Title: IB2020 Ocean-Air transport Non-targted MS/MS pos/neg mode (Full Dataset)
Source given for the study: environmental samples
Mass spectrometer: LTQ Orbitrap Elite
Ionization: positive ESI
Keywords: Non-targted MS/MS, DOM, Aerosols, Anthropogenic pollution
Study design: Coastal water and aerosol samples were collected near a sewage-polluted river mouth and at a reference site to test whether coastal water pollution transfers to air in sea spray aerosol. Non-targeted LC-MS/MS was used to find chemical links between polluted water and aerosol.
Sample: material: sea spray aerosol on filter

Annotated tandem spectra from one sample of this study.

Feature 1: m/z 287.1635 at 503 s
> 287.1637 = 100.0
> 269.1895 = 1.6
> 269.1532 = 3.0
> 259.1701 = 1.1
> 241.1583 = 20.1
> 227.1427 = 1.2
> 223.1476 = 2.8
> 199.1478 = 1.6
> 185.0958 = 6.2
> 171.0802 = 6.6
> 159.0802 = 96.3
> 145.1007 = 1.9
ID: The ion is C18H23O3+. Likely class: Prenol lipids. Confidence 1.00.
Peak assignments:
159.0802 C11H11O+
171.0802 C12H11O+
185.0958 C13H13O+
241.1583 C17H21O+ loss of CH2O2
287.1637 precursor

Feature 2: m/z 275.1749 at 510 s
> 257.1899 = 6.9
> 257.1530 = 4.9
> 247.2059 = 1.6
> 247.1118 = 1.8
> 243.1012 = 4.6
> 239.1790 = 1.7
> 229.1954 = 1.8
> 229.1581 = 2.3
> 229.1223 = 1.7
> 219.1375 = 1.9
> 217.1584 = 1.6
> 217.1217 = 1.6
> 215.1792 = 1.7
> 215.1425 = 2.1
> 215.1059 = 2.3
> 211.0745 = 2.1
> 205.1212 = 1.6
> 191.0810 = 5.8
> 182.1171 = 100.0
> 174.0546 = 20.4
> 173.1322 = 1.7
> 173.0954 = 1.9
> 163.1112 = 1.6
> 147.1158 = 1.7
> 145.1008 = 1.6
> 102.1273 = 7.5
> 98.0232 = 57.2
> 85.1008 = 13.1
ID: Likely formula C16H22N2O2 ([M+H]+, ion C16H23N2O2+). Likely class: Benzene and substituted derivatives. Confidence 0.95.
Peak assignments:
85.1008 C6H13+
98.0232 C4H4NO2+
102.1273 C6H16N+
174.0546 C10H8NO2+
182.1171 C10H16NO2+ loss of C6H7N
191.0810 C10H11N2O2+ loss of C6H12

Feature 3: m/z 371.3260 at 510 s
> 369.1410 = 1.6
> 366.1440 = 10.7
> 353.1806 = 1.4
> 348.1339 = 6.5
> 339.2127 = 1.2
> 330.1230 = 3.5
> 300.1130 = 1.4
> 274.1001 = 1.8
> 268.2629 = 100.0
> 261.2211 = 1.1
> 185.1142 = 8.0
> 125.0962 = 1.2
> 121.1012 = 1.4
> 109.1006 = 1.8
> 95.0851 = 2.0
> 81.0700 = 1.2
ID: The ion is C21H43N2O3+. Confidence 0.99.
Peak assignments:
268.2629 C17H34NO+

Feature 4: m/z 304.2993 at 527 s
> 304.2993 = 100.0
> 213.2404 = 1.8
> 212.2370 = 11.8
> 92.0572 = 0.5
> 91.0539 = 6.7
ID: [M]+ of C21H38N: Benzododecinium, CCCCCCCCCCCC[N+](C)(C)Cc1ccccc1, or an isomer much like it. Likely class: Benzene and substituted derivatives. Confidence 0.97.
Chance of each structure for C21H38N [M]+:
Benzododecinium, CCCCCCCCCCCC[N+](C)(C)Cc1ccccc1 0.97
not listed 0.03
Peak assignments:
91.0539 C7H7+
212.2370 C14H30N+ loss of C7H8
304.2993 precursor

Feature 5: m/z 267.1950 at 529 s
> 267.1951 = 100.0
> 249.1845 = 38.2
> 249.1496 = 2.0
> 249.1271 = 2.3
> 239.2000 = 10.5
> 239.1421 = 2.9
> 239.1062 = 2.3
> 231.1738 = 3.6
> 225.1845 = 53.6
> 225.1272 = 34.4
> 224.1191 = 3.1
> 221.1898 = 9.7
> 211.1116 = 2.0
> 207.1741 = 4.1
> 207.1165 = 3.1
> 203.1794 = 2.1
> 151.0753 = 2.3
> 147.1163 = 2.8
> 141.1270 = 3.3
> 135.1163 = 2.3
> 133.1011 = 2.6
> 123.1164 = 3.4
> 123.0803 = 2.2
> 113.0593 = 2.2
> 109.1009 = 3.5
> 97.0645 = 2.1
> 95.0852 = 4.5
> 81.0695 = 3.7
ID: The ion is C16H27O3+. Confidence 0.97.
Peak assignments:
81.0695 C6H9+
95.0852 C7H11+
109.1009 C8H13+
113.0593 C6H9O2+
123.0803 C8H11O+
123.1164 C9H15+
133.1011 C10H13+
135.1163 C10H15+
141.1270 C9H17O+
147.1163 C11H15+
151.0753 C9H11O2+
203.1794 C15H23+ loss of CH2O2 + H2O
207.1741 C14H23O+ loss of C2H4O2
221.1898 C15H25O+ loss of CH2O2
225.1845 C14H25O2+ loss of C2H2O
231.1738 C16H23O+ loss of 2 H2O
239.2000 C15H27O2+ loss of CO
249.1845 C16H25O2+ loss of H2O
267.1951 precursor

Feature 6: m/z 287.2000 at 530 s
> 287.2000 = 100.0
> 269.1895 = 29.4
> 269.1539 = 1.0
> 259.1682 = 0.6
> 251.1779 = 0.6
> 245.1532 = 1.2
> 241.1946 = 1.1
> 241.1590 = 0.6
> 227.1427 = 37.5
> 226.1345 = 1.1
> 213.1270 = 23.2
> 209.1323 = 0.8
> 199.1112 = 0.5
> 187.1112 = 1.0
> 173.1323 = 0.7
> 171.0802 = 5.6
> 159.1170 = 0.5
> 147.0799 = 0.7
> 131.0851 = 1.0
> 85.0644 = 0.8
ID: Likely formula C19H26O2 ([M+H]+, ion C19H27O2+). Likely class: Prenol lipids. Confidence 0.93.
Chance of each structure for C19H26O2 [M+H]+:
19-Nor-4-hydroxyabieta-8,11,13-trien-7-one, CC(C)c1ccc2c(c1)C(=O)CC1C(C)(O)CCCC21C 0.40
1,12-dihydroxy-20-norabieta-5(10),8,11,13-tetraene, CC(C)c1cc2c(cc1O)C1=C(CC2)C(C)(C)CCC1O 0.10
COc1cc2c(cc1C(C)C)C=C1C(C)(O)CCCC12C 0.06
not listed 0.44
Peak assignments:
171.0802 C12H11O+
213.1270 C15H17O+ loss of C4H10O
227.1427 C16H19O+ loss of C3H8O
269.1895 C19H25O+ loss of H2O
287.2000 precursor

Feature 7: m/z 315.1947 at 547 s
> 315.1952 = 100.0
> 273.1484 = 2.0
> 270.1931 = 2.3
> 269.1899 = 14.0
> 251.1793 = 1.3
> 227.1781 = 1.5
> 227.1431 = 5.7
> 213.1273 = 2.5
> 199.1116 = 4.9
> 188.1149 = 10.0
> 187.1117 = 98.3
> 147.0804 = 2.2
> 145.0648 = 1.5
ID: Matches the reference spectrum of 1,4a-dimethyl-9-oxo-7-propan-2-yl-3,4,10,10a-tetrahydro-2H-phenanthrene-1-carboxylic acid. Formula C20H26O3, ion [M+H]+, structure CC(C)c1ccc2c(c1)C(=O)CC1C(C)(C(=O)O)CCCC21C. Compound class: Lipids and lipid-like molecules / Prenol lipids.
Peak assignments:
145.0648 C10H9O+
147.0804 C10H11O+
187.1117 C13H15O+
199.1116 C14H15O+
213.1273 C15H17O+
227.1431 C16H19O+ loss of C4H8O2
227.1781 C17H23+ loss of C3H4O3
251.1793 C19H23+ loss of CH2O2 + H2O
269.1899 C19H25O+ loss of CH2O2
273.1484 C17H21O3+ loss of C3H6
315.1952 precursor

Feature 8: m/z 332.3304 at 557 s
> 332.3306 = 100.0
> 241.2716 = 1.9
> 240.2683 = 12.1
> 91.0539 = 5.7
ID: [M]+ of C23H42N: Benzyl-dimethyl-tetradecylammonium, CCCCCCCCCCCCCC[N+](C)(C)Cc1ccccc1, or an isomer much like it. Confidence 0.97.
Chance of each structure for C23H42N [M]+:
Benzyl-dimethyl-tetradecylammonium, CCCCCCCCCCCCCC[N+](C)(C)Cc1ccccc1 0.97
not listed 0.03
Peak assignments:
91.0539 C7H7+
240.2683 C16H34N+ loss of C7H8
332.3306 precursor

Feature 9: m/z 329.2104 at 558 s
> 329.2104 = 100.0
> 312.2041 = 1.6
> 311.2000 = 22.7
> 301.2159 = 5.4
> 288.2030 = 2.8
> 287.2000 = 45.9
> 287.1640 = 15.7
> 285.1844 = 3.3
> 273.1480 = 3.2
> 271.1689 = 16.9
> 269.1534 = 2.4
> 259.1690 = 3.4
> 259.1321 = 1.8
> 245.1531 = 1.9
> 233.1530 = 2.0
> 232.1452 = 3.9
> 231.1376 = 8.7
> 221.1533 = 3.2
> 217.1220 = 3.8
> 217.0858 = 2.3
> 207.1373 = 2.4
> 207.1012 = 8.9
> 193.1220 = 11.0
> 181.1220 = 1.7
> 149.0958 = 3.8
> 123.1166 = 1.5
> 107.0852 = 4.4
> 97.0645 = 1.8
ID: The ion is C21H29O3+. Confidence 0.99.
Peak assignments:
107.0852 C8H11+
149.0958 C10H13O+
193.1220 C12H17O2+
207.1012 C12H15O3+
207.1373 C13H19O2+
217.0858 C13H13O3+
217.1220 C14H17O2+
221.1533 C14H21O2+
231.1376 C15H19O2+ loss of C6H10O
233.1530 C15H21O2+ loss of C6H8O
245.1531 C16H21O2+ loss of C5H8O
259.1690 C17H23O2+ loss of C4H6O
269.1534 C18H21O2+ loss of C3H8O
271.1689 C18H23O2+ loss of C3H6O
273.1480 C17H21O3+ loss of C4H8
285.1844 C19H25O2+ loss of C2H4O
287.1640 C18H23O3+ loss of C3H6
287.2000 C19H27O2+ loss of C2H2O
301.2159 C20H29O2+ loss of CO
311.2000 C21H27O2+ loss of H2O
329.2104 precursor

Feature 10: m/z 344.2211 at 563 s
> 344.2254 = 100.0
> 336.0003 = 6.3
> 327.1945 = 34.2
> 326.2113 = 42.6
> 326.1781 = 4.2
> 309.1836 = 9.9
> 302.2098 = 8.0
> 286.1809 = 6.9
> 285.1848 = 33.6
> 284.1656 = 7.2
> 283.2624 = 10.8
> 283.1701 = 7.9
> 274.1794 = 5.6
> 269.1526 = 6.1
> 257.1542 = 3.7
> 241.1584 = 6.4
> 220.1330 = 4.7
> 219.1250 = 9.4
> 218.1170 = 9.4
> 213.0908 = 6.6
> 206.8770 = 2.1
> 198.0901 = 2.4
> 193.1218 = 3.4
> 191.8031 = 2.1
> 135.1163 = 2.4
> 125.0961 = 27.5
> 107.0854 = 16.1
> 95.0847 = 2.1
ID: Likely formula C21H29NO3 ([M+H]+, ion C21H30NO3+). Confidence 0.73.
Peak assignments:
95.0847 C7H11+
107.0854 C8H11+
125.0961 C8H13O+
135.1163 C10H15+
193.1218 C12H17O2+
198.0901 C13H12NO+
213.0908 C14H13O2+
218.1170 C13H16NO2+
219.1250 C13H17NO2+•
220.1330 C13H18NO2+
241.1584 C17H21O+
269.1526 C18H21O2+ loss of C3H9NO
274.1794 C17H24NO2+ loss of C4H6O
285.1848 C19H25O2+ loss of C2H5NO
302.2098 C19H28NO2+ loss of C2H2O
309.1836 C21H25O2+ loss of H2O + NH3
326.2113 C21H28NO2+ loss of H2O
327.1945 C21H27O3+ loss of NH3

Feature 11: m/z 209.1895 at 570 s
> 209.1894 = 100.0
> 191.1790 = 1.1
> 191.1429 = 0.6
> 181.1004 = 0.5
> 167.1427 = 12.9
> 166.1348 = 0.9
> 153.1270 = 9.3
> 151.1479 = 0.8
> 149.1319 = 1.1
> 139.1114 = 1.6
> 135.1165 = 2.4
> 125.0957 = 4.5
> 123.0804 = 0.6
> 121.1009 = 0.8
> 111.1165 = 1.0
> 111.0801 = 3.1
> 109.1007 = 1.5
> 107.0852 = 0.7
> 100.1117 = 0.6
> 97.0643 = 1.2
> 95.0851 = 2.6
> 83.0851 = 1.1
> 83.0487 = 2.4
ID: The ion is C14H25O+. Confidence 1.00.
Peak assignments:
83.0487 C5H7O+
83.0851 C6H11+
95.0851 C7H11+
97.0643 C6H9O+
107.0852 C8H11+
109.1007 C8H13+
111.0801 C7H11O+ loss of C7H14
111.1165 C8H15+ loss of C6H10O
121.1009 C9H13+ loss of C5H12O
123.0804 C8H11O+ loss of C6H14
125.0957 C8H13O+ loss of C6H12
135.1165 C10H15+ loss of C4H10O
139.1114 C9H15O+ loss of C5H10
149.1319 C11H17+ loss of C3H8O
151.1479 C11H19+ loss of C3H6O
153.1270 C10H17O+ loss of C4H8
167.1427 C11H19O+ loss of C3H6
191.1790 C14H23+ loss of H2O
209.1894 precursor

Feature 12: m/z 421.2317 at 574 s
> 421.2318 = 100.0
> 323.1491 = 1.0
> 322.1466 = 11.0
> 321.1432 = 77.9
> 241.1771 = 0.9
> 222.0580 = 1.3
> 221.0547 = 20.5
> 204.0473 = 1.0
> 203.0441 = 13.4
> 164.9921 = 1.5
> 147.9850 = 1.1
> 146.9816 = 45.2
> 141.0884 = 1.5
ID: Likely formula C18H39O7P ([M+Na]+, ion C18H39NaO7P+). Likely class: Organic phosphoric acids and derivatives. Confidence 1.00.
Chance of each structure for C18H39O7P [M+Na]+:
Tri(butoxyethyl)phosphate, CCCCOCCOP(=O)(OCCOCCCC)OCCOCCCC 0.17
not listed 0.83
Peak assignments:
146.9816 C2H5NaO4P+
203.0441 C6H13NaO4P+
221.0547 C6H15NaO5P+
321.1432 C12H27NaO6P+
421.2318 precursor

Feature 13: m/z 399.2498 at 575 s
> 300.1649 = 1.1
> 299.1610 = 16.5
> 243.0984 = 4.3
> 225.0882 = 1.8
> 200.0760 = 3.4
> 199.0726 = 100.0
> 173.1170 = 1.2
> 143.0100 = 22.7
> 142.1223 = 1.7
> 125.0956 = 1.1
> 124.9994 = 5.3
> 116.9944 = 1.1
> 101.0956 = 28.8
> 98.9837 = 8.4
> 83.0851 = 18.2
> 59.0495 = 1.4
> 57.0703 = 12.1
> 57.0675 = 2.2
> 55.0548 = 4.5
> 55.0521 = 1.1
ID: C18H39O7P, seen as [M+H]+. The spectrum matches Tri(butoxyethyl)phosphate, C(COP(=O)(OCCOCCCC)OCCOCCCC)OCCCC (MSI level 2). Class: Organic acids and derivatives > Organic phosphoric acids and derivatives.
Peak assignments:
57.0703 C4H9+
59.0495 C3H7O+
83.0851 C6H11+
98.9837 H4O4P+
101.0956 C6H13O+
124.9994 C2H6O4P+
143.0100 C2H8O5P+
199.0726 C6H16O5P+
225.0882 C8H18O5P+
243.0984 C8H20O6P+
299.1610 C12H28O6P+

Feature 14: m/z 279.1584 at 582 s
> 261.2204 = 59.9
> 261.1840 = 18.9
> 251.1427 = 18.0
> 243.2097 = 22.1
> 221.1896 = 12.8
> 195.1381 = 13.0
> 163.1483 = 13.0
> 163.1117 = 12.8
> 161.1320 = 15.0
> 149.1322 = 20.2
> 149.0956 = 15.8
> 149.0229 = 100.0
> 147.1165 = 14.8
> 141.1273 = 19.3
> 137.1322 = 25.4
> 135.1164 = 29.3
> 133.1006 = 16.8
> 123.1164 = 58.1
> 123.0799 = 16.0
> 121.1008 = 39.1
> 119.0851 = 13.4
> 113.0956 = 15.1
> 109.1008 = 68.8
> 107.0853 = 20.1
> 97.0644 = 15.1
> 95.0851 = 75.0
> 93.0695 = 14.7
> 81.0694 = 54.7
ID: Likely formula C16H22O4 ([M+H]+, ion C16H23O4+). Confidence 1.00.
Chance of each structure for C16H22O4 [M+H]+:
Dibutyl phthalate, CCCCOC(=O)c1ccccc1C(=O)OCCCC 0.20
Diisobutyl phthalate, CC(C)COC(=O)c1ccccc1C(=O)OCC(C)C 0.03
MEHP, CCCCC(CC)COC(=O)c1ccccc1C(=O)O 0.03
not listed 0.74
Peak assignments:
81.0694 C6H9+
93.0695 C7H9+
95.0851 C7H11+
97.0644 C6H9O+
107.0853 C8H11+
109.1008 C8H13+
113.0956 C7H13O+
119.0851 C9H11+
121.1008 C9H13+
123.0799 C8H11O+
123.1164 C9H15+
133.1006 C10H13+
135.1164 C10H15+
137.1322 C10H17+
141.1273 C9H17O+
147.1165 C11H15+
149.0229 C8H5O3+
149.0956 C10H13O+
149.1322 C11H17+
161.1320 C12H17+
163.1117 C11H15O+
163.1483 C12H19+
195.1381 C12H19O2+ loss of C4H4O2

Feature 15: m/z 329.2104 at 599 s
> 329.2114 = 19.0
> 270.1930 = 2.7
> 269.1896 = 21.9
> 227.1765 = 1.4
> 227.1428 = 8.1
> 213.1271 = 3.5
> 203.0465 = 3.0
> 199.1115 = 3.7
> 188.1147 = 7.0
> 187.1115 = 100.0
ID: The ion is C21H29O3+. Likely class: Prenol lipids. Confidence 1.00.
Peak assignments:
187.1115 C13H15O+
227.1428 C16H19O+
269.1896 C19H25O+ loss of C2H4O2
329.2114 precursor

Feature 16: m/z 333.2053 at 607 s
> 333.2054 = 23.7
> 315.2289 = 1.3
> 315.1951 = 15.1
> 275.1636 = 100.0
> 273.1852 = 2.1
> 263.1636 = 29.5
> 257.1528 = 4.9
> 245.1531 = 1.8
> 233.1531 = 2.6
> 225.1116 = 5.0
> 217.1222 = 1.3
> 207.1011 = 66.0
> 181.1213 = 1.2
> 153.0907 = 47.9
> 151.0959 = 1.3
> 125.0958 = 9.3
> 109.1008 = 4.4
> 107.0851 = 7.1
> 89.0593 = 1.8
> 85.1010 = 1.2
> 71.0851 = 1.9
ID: The ion is C20H29O4+. Likely class: Benzopyrans. Confidence 1.00.
Peak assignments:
107.0851 C8H11+
109.1008 C8H13+
125.0958 C8H13O+
153.0907 C9H13O2+
207.1011 C12H15O3+
225.1116 C12H17O4+
257.1528 C17H21O2+ loss of C3H8O2
263.1636 C16H23O3+ loss of C4H6O
275.1636 C17H23O3+ loss of C3H6O
315.1951 C20H27O3+ loss of H2O
333.2054 precursor

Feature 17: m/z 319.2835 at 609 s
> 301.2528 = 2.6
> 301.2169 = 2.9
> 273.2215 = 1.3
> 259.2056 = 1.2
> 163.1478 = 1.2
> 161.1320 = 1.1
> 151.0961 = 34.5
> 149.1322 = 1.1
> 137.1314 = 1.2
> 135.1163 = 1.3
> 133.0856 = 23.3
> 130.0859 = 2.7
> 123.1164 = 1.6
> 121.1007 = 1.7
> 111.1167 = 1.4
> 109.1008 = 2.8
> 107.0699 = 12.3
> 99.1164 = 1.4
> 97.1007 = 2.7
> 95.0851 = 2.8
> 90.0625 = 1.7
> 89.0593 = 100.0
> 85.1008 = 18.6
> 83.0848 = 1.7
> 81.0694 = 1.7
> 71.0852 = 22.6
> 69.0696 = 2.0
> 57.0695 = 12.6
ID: Putatively Triethylene Glycol Monododecyl Ether (C18H38O4, [M+H]+): C(CC)CCCCCCCCCOCCOCCOCCO The spectrum does not place double bonds or branches.
Peak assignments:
57.0695 C4H9+
71.0852 C5H11+
85.1008 C6H13+
97.1007 C7H13+
99.1164 C7H15+
107.0699 C4H11O3+
151.0961 C6H15O4+

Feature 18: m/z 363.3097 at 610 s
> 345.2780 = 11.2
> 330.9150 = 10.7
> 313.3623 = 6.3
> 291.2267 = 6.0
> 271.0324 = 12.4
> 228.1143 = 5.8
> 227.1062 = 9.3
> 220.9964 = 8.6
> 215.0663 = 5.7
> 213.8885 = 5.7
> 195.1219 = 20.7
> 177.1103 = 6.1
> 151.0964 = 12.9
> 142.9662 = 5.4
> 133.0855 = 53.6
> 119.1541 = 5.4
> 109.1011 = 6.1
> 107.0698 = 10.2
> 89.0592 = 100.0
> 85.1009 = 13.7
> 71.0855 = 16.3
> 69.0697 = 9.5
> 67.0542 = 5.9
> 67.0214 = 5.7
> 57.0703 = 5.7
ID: The ion is C20H43O5+. Likely class: Organooxygen compounds. Confidence 0.99.
Peak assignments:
57.0703 C4H9+
67.0542 C5H7+
69.0697 C5H9+
71.0855 C5H11+
85.1009 C6H13+
107.0698 C4H11O3+
109.1011 C8H13+
151.0964 C6H15O4+
195.1219 C8H19O5+

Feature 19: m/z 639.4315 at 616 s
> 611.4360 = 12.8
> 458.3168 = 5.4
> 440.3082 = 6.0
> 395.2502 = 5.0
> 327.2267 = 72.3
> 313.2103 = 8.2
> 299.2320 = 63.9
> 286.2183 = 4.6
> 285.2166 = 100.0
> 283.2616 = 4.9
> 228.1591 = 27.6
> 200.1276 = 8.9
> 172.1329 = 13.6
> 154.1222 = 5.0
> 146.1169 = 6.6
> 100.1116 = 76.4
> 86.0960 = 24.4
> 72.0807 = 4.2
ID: Likely formula C33H58N4O8 ([M+H]+, ion C33H59N4O8+). Likely class: Peptidomimetics. Confidence 0.97.
Chance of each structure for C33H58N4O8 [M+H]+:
Sporidesmolide-I, CC(C)CC1N=C(O)C(C(C)C)N=C(O)C(C(C)C)OC(=O)C(CC(C)C)N(C)C(=O)C(C(C)C)N=C(O)C(C(C)C)OC1=O 0.30
CC(C)CC1NC(=O)C(C(C)C)NC(=O)CC(C)COC(=O)C(CC(C)C)N(C)C(=O)C(C(C)C)NC(=O)C(C(C)C)OC1=O 0.15
not listed 0.55
Peak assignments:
72.0807 C4H10N+
86.0960 C5H12N+
100.1116 C6H14N+
146.1169 C7H16NO2+
154.1222 C9H16NO+
172.1329 C9H18NO2+
200.1276 C10H18NO3+
228.1591 C12H22NO3+
283.2616 C18H35O2+
285.2166 C15H29N2O3+
299.2320 C16H31N2O3+
327.2267 C17H31N2O4+
611.4360 C32H59N4O7+ loss of CO

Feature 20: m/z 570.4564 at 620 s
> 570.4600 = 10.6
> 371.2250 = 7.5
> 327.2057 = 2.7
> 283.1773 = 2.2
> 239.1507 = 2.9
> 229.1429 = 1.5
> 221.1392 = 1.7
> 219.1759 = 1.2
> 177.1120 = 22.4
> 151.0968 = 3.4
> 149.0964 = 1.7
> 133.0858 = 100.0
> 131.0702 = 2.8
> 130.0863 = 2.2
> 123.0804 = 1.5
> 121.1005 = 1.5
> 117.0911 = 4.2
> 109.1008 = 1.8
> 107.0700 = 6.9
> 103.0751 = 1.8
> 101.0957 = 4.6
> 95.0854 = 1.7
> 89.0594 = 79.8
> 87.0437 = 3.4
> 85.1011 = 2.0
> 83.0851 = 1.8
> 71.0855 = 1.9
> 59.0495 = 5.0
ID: Likely formula C29H60O9 ([M+NH4]+, ion C29H64NO9+). Likely class: Organooxygen compounds. Confidence 0.93.
Chance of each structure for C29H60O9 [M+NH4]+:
CCCCCCCCCCCC(C)OCCOCCOCCOCCOCCOCCOCCOCCO 0.26
CCCCCCCCCCCCCOCCOCCOCCOCCOCCOCCOCCOCCO 0.14
CCCCCCCCCCC(CC)OCCOCCOCCOCCOCCOCCOCCOCCO (in silico) 0.04
CCCCCCC(CCCCCC)OCCOCCOCCOCCOCCOCCOCCOCCO (in silico) 0.03
not listed 0.53
Peak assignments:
59.0495 C3H7O+
89.0594 C4H9O2+
101.0957 C6H13O+
107.0700 C4H11O3+
117.0911 C6H13O2+
133.0858 C6H13O3+
177.1120 C8H17O4+
570.4600 precursor

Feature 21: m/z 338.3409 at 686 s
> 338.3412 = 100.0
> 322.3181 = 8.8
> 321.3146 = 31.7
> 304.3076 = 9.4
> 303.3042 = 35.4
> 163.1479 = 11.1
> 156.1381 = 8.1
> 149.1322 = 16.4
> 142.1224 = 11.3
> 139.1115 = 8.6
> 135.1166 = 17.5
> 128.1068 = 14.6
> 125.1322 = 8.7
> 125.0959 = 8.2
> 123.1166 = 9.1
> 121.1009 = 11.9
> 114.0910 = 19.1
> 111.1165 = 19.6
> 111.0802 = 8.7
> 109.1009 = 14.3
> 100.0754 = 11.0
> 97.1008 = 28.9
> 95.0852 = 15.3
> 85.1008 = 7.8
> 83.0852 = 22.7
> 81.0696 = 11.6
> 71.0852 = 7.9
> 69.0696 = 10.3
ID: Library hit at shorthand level: FA 22:1 amide | C22H43NO | [M+H]+.
Peak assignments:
81.0696 C6H9+
83.0852 C6H11+
85.1008 C6H13+
95.0852 C7H11+
97.1008 C7H13+
100.0754 C5H10NO+
109.1009 C8H13+
111.0802 C7H11O+
111.1165 C8H15+
114.0910 C6H12NO+
121.1009 C9H13+
123.1166 C9H15+
125.0959 C8H13O+
125.1322 C9H17+
128.1068 C7H14NO+
135.1166 C10H15+
139.1115 C9H15O+
142.1224 C8H16NO+
149.1322 C11H17+
156.1381 C9H18NO+
163.1479 C12H19+
303.3042 C22H39+ loss of H2O + NH3
321.3146 C22H41O+ loss of NH3
338.3412 precursor

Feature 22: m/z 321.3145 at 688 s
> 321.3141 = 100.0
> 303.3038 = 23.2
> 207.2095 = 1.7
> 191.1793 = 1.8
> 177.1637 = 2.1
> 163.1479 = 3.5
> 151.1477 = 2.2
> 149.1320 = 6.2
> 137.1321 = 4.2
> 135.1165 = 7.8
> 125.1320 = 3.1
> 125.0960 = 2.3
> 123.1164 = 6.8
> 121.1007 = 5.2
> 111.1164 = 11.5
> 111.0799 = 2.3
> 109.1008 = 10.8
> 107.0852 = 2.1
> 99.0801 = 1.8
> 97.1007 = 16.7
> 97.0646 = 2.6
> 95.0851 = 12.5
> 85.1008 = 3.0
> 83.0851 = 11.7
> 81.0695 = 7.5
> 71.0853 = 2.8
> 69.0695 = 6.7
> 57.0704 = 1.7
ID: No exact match. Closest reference: FA 18:1 ([M+H-H2O]+ 265.2526), shifted by +56.0626 (+C4H8). That gives C22H41O+. Likely change: C4H8 more (longer chain). May be an in-source fragment of 21.
Peak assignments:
57.0704 C4H9+
69.0695 C5H9+
71.0853 C5H11+
81.0695 C6H9+
83.0851 C6H11+
85.1008 C6H13+
95.0851 C7H11+
97.0646 C6H9O+
97.1007 C7H13+
99.0801 C6H11O+
107.0852 C8H11+
109.1008 C8H13+
111.0799 C7H11O+
111.1164 C8H15+
121.1007 C9H13+
123.1164 C9H15+
125.0960 C8H13O+
125.1320 C9H17+
135.1165 C10H15+
137.1321 C10H17+
149.1320 C11H17+
151.1477 C11H19+
163.1479 C12H19+
177.1637 C13H21+
191.1793 C14H23+
207.2095 C15H27+
303.3038 C22H39+ loss of H2O
321.3141 precursor
